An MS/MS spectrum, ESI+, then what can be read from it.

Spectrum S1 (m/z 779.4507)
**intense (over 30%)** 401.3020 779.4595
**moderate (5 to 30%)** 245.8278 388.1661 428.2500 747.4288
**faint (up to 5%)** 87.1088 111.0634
Unassigned. RT = 915 s

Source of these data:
Organism listed for the study: Streptomyces
Acquired on: Q Exactive
Extract: methanol
Dataset: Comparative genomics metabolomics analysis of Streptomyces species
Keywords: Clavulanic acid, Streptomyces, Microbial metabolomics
